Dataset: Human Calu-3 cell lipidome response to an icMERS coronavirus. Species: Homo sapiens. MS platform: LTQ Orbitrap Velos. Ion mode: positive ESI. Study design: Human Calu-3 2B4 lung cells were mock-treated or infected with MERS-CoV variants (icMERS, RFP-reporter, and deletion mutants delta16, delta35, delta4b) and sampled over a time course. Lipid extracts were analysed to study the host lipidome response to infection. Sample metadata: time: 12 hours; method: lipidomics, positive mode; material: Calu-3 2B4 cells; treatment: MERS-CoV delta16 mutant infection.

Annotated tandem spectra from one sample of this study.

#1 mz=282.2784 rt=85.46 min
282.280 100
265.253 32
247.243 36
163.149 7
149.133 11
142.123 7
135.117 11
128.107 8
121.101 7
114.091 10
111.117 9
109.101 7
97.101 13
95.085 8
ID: C18H35NO, seen as [M+H]+: FA 18:1 amide. Belongs to fatty acid amide.
Peak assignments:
  95.085 C7H11+
  97.101 C7H13+
  109.101 C8H13+
  111.117 C8H15+
  114.091 C6H12NO+
  121.101 C9H13+
  128.107 C7H14NO+
  135.117 C10H15+
  142.123 C8H16NO+
  149.133 C11H17+
  247.243 C18H31+
  265.253 C18H33O+
  282.280 C18H36NO+ (precursor)

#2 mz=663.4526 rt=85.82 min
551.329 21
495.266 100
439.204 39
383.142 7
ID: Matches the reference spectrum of Tris(2,4-di-tert-butylphenyl)phosphate. Formula C42H63O4P, ion [M+H]+, structure C(C)(C)(C)c1ccc(OP(=O)(Oc2ccc(C(C)(C)C)cc2C(C)(C)C)Oc2ccc(C(C)(C)C)cc2C(C)(C)C)c(C(C)(C)C)c1. Compound class: Organic phosphoric acids and derivatives.
Peak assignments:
  383.142 C22H24O4P+
  439.204 C26H32O4P+
  495.266 C30H40O4P+
  551.329 C34H48O4P+

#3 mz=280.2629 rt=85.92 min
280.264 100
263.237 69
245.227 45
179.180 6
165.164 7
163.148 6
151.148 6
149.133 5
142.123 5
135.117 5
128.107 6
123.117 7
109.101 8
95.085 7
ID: The ion is C18H34NO+. Likely class: Fatty Acyls. (p = 1.00).
Peak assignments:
  95.085 C7H11+
  109.101 C8H13+
  123.117 C9H15+
  128.107 C7H14NO+
  135.117 C10H15+
  142.123 C8H16NO+
  149.133 C11H17+
  151.148 C11H19+
  163.148 C12H19+
  165.164 C12H21+
  179.180 C13H23+
  245.227 C18H29+
  263.237 C18H31O+
  280.264 C18H34NO+ (precursor)

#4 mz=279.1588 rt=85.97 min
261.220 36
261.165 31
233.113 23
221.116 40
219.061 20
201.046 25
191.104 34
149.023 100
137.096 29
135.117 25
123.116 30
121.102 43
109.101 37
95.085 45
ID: The ion is C16H23O4+. Likely class: Benzene and substituted derivatives. (p = 0.96).
Peak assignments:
  95.085 C7H11+
  109.101 C8H13+
  121.102 C9H13+
  123.116 C9H15+
  135.117 C10H15+
  137.096 C9H13O+
  149.023 C8H5O3+

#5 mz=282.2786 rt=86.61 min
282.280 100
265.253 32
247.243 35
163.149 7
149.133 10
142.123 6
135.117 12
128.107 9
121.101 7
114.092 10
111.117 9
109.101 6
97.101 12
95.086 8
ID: [M+H]+ of FA 18:1 amide, C18H35NO; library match, given at the level the spectrum supports. The chain is known only by its carbons and double bonds. (fatty acid amide).
Peak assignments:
  95.086 C7H11+
  97.101 C7H13+
  109.101 C8H13+
  111.117 C8H15+
  114.092 C6H12NO+
  121.101 C9H13+
  128.107 C7H14NO+
  135.117 C10H15+
  142.123 C8H16NO+
  149.133 C11H17+
  247.243 C18H31+
  265.253 C18H33O+
  282.280 C18H36NO+ (precursor)

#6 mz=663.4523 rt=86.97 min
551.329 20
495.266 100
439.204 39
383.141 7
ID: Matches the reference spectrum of Tris(2,4-di-tert-butylphenyl)phosphate. Formula C42H63O4P, ion [M+H]+, structure CC(C)(C)c1ccc(OP(=O)(Oc2ccc(C(C)(C)C)cc2C(C)(C)C)Oc2ccc(C(C)(C)C)cc2C(C)(C)C)c(C(C)(C)C)c1. (Organic phosphoric acids and derivatives).
Peak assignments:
  383.141 C22H24O4P+
  439.204 C26H32O4P+
  495.266 C30H40O4P+
  551.329 C34H48O4P+

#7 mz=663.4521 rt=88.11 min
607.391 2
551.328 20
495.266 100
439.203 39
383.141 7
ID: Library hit: Tris(2,4-di-tert-butylphenyl)phosphate; C42H63O4P; [M+H]+; CC(C)(C)c1ccc(OP(=O)(Oc2ccc(C(C)(C)C)cc2C(C)(C)C)Oc2ccc(C(C)(C)C)cc2C(C)(C)C)c(C(C)(C)C)c1. Class: Organic phosphoric acids and derivatives.
Peak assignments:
  383.141 C22H24O4P+
  439.203 C26H32O4P+
  495.266 C30H40O4P+
  551.328 C34H48O4P+
  607.391 C38H56O4P+

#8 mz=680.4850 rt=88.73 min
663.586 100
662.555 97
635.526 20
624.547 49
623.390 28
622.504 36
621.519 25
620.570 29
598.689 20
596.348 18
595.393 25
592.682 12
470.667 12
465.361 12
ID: Unknown.

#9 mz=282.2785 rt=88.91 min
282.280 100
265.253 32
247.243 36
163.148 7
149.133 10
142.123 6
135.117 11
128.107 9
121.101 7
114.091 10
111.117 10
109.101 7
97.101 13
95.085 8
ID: FA 18:1 amide, C18H35NO, [M+H]+ (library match). Double-bond position and branching are not determined. Compound class: fatty acid amide.
Peak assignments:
  95.085 C7H11+
  97.101 C7H13+
  109.101 C8H13+
  111.117 C8H15+
  114.091 C6H12NO+
  121.101 C9H13+
  128.107 C7H14NO+
  135.117 C10H15+
  142.123 C8H16NO+
  149.133 C11H17+
  247.243 C18H31+
  265.253 C18H33O+
  282.280 C18H36NO+ (precursor)

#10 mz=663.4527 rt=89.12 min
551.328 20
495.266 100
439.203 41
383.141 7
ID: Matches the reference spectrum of Tris(2,4-di-tert-butylphenyl)phosphate. Formula C42H63O4P, ion [M+H]+, structure CC(C)(C)c1ccc(OP(=O)(Oc2ccc(C(C)(C)C)cc2C(C)(C)C)Oc2ccc(C(C)(C)C)cc2C(C)(C)C)c(C(C)(C)C)c1. Belongs to Organic acids and derivatives > Organic phosphoric acids and derivatives.
Peak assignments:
  383.141 C22H24O4P+
  439.203 C26H32O4P+
  495.266 C30H40O4P+
  551.328 C34H48O4P+

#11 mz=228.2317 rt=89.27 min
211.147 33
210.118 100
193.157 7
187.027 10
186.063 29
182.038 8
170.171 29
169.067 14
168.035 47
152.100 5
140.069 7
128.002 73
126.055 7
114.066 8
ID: No annotation.

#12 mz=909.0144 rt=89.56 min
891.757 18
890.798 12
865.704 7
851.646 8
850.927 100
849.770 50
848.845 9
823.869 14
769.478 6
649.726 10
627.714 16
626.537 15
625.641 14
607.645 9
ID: Unassigned.

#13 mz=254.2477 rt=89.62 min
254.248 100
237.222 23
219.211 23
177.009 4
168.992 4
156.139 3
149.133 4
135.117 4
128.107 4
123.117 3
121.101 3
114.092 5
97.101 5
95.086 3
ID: Ion C16H32NO+, likely [M+H]+ of C16H31NO; structure open. Likely class: Fatty Acyls. (p = 0.90).
Peak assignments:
  95.086 C7H11+
  97.101 C7H13+
  114.092 C6H12NO+
  121.101 C9H13+
  123.117 C9H15+
  128.107 C7H14NO+
  135.117 C10H15+
  156.139 C9H18NO+
  219.211 C16H27+
  237.222 C16H29O+
  254.248 C16H32NO+ (precursor)
